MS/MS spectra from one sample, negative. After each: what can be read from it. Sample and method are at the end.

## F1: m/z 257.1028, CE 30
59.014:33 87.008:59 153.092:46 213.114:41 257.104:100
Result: The ion is C12H17O6-. RT 3.2 min.
Peaks:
m/z 257.104 precursor
m/z 213.114 C11H17O4- loss of CO2
m/z 153.092 C9H13O2-
m/z 87.008 C3H3O3-
m/z 59.014 C2H3O2-

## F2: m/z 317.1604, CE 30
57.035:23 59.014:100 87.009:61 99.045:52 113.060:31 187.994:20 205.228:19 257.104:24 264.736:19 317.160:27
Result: The ion is C15H25O7-. RT 3.1 min.
Peaks:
m/z 317.160 precursor
m/z 113.060 C6H9O2-
m/z 99.045 C5H7O2-
m/z 87.009 C3H3O3-
m/z 59.014 C2H3O2-
m/z 57.035 C3H5O-

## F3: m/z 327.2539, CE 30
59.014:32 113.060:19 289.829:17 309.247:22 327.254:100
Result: The ion is C19H35O4-. RT 3.1 min.
Peaks:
m/z 327.254 precursor
m/z 113.060 C6H9O2-
m/z 59.014 C2H3O2-

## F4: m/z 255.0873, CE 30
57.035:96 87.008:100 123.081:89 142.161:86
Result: The ion is C12H15O6-. RT 3.2 min.
Peaks:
m/z 123.081 C8H11O-
m/z 87.008 C3H3O3-
m/z 57.035 C3H5O-

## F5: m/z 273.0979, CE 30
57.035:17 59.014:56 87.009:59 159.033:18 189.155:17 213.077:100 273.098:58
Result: The ion is C12H17O7-. RT 3.1 min.
Peaks:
m/z 273.098 precursor
m/z 213.077 C10H13O5- loss of C2H4O2
m/z 87.009 C3H3O3-
m/z 59.014 C2H3O2-
m/z 57.035 C3H5O-

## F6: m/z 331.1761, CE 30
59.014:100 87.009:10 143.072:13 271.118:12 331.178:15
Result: The ion is C16H27O7-. RT 3.1 min.
Peaks:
m/z 331.178 precursor
m/z 271.118 C13H19O6- loss of C3H8O
m/z 143.072 C7H11O3-
m/z 87.009 C3H3O3-
m/z 59.014 C2H3O2-

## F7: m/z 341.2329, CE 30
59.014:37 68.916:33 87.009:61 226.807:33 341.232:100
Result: The ion is C19H33O5-. RT 3.1 min.
Peaks:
m/z 341.232 precursor
m/z 87.009 C3H3O3-
m/z 59.014 C2H3O2-

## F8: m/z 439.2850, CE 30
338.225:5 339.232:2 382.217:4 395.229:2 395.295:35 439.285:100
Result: C28H39O4-; most likely C28H40O4 as [M-H]-. No structure assigned. RT 3.0 min.
Peaks:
m/z 439.285 precursor
m/z 395.295 C27H39O2- loss of CO2
m/z 339.232 C23H31O2-
m/z 338.225 C23H30O2-•

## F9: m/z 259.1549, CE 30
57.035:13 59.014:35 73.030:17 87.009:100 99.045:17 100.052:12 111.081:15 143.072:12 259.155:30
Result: The ion is C13H23O5-. RT 3.1 min.
Peaks:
m/z 259.155 precursor
m/z 143.072 C7H11O3-
m/z 111.081 C7H11O-
m/z 99.045 C5H7O2-
m/z 87.009 C3H3O3-
m/z 73.030 C3H5O2-
m/z 59.014 C2H3O2-
m/z 57.035 C3H5O-

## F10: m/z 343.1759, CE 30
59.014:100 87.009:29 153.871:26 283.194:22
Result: The ion is C17H27O7-. RT 3.1 min.
Peaks:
m/z 87.009 C3H3O3-
m/z 59.014 C2H3O2-

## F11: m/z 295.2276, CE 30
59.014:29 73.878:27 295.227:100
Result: The ion is C18H31O3-. Another ion of the same compound would help confirm this. RT 3.1 min.
Peaks:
m/z 295.227 precursor
m/z 59.014 C2H3O2-

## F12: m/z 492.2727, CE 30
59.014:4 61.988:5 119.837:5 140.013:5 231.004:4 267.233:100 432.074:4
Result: No confident match or formula. RT 3.1 min.

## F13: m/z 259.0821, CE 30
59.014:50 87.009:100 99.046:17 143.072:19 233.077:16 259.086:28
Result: The ion is C11H15O7-. RT 3.1 min.
Peaks:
m/z 143.072 C7H11O3-
m/z 99.046 C5H7O2-
m/z 87.009 C3H3O3-
m/z 59.014 C2H3O2-

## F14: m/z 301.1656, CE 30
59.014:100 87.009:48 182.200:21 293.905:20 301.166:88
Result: The ion is C15H25O6-. RT 3.1 min.
Peaks:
m/z 301.166 precursor
m/z 87.009 C3H3O3-
m/z 59.014 C2H3O2-

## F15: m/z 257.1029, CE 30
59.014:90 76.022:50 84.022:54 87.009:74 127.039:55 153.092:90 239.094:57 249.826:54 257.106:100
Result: The ion is C12H17O6-. RT 3.1 min.
Peaks:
m/z 257.106 precursor
m/z 153.092 C9H13O2-
m/z 127.039 C6H7O3-
m/z 87.009 C3H3O3-
m/z 59.014 C2H3O2-

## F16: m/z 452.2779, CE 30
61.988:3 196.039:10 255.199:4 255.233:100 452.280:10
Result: Level 3: LPE 16:0 | C21H44NO7P | [M-H]-. RT 3.2 min.
Peaks:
m/z 452.280 precursor
m/z 255.233 C16H31O2-
m/z 196.039 C5H11NO5P-

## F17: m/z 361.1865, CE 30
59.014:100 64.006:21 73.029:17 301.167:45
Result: The ion is C17H29O8-. RT 3.1 min.
Peaks:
m/z 73.029 C3H5O2-
m/z 59.014 C2H3O2-

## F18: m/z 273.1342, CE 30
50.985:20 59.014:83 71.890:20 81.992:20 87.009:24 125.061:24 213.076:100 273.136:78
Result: The ion is C13H21O6-. RT 3.1 min.
Peaks:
m/z 273.136 precursor
m/z 213.076 C10H13O5- loss of C3H8O
m/z 125.061 C7H9O2-
m/z 87.009 C3H3O3-
m/z 59.014 C2H3O2-

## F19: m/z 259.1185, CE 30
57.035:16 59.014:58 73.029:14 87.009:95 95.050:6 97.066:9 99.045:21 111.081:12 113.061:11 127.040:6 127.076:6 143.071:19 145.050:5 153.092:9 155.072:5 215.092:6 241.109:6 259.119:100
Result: The ion is C12H19O6-. RT 3.1 min.
Peaks:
m/z 259.119 precursor
m/z 241.109 C12H17O5- loss of H2O
m/z 215.092 C10H15O5- loss of C2H4O
m/z 155.072 C8H11O3-
m/z 153.092 C9H13O2-
m/z 145.050 C6H9O4-
m/z 143.071 C7H11O3-
m/z 127.076 C7H11O2-
m/z 127.040 C6H7O3-
m/z 113.061 C6H9O2-
m/z 111.081 C7H11O-
m/z 99.045 C5H7O2-
m/z 97.066 C6H9O-
m/z 95.050 C6H7O-
m/z 87.009 C3H3O3-
m/z 73.029 C3H5O2-
m/z 59.014 C2H3O2-
m/z 57.035 C3H5O-

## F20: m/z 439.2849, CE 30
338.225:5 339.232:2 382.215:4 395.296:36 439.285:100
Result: C28H39O4-; most likely C28H40O4 as [M-H]-. No structure assigned. RT 3.1 min.
Peaks:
m/z 439.285 precursor
m/z 395.296 C27H39O2- loss of CO2
m/z 382.215 C24H30O4-•
m/z 339.232 C23H31O2-
m/z 338.225 C23H30O2-•

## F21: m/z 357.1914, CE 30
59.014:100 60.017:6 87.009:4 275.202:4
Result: The ion is C18H29O7-. RT 3.1 min.
Peaks:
m/z 87.009 C3H3O3-
m/z 59.014 C2H3O2-

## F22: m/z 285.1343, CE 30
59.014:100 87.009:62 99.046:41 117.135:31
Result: The ion is C14H21O6-. RT 3.1 min.
Peaks:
m/z 99.046 C5H7O2-
m/z 87.009 C3H3O3-
m/z 59.014 C2H3O2-

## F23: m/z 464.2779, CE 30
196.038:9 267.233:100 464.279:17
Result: Fragments are those of a lysophosphatidylethanolamine. Mass fits LPE 17:1, C22H44NO7P, as [M-H]-. RT 3.1 min.
Peaks:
m/z 464.279 precursor
m/z 267.233 C17H31O2-
m/z 196.038 C5H11NO5P-

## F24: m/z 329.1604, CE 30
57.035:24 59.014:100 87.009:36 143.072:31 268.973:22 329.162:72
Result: The ion is C16H25O7-. RT 3.1 min.
Peaks:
m/z 329.162 precursor
m/z 143.072 C7H11O3-
m/z 87.009 C3H3O3-
m/z 59.014 C2H3O2-
m/z 57.035 C3H5O-

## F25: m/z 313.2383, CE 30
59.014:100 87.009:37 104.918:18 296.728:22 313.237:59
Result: The ion is C18H33O4-. RT 3.1 min.
Peaks:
m/z 313.237 precursor
m/z 87.009 C3H3O3-
m/z 59.014 C2H3O2-

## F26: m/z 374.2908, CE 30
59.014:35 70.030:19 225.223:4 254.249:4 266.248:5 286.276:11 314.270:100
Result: The ion is C20H40NO5-. Class: Carboxylic acids and derivatives. RT 3.1 min.
Peaks:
m/z 314.270 C18H36NO3- loss of C2H4O2
m/z 266.248 C17H32NO-
m/z 225.223 C15H29O-
m/z 70.030 C3H4NO-
m/z 59.014 C2H3O2-

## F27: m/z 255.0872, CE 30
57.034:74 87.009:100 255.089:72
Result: The ion is C12H15O6-. RT 3.1 min.
Peaks:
m/z 255.089 precursor
m/z 87.009 C3H3O3-
m/z 57.034 C3H5O-

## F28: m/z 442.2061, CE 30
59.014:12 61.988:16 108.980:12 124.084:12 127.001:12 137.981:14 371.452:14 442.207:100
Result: Unassigned. RT 3.2 min.

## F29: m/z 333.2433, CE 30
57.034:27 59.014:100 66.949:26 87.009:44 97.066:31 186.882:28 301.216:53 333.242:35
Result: The ion is C21H33O3-. RT 3.1 min.
Peaks:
m/z 333.242 precursor
m/z 97.066 C6H9O-
m/z 87.009 C3H3O3-
m/z 59.014 C2H3O2-
m/z 57.034 C3H5O-

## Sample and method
Source: Caenorhabditis elegans
MS platform: Thermo Orbitrap ID-X Tribrid
Preparation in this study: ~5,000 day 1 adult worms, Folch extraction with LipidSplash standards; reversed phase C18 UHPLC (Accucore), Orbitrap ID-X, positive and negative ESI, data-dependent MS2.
Material: whole worms (day 1 adults)
Time: day 1 adult
Medium: NGM plates with OP50, 51 mM NaCl
Method: negative mode lipidomics, C18
Genotype: wild type
Dataset: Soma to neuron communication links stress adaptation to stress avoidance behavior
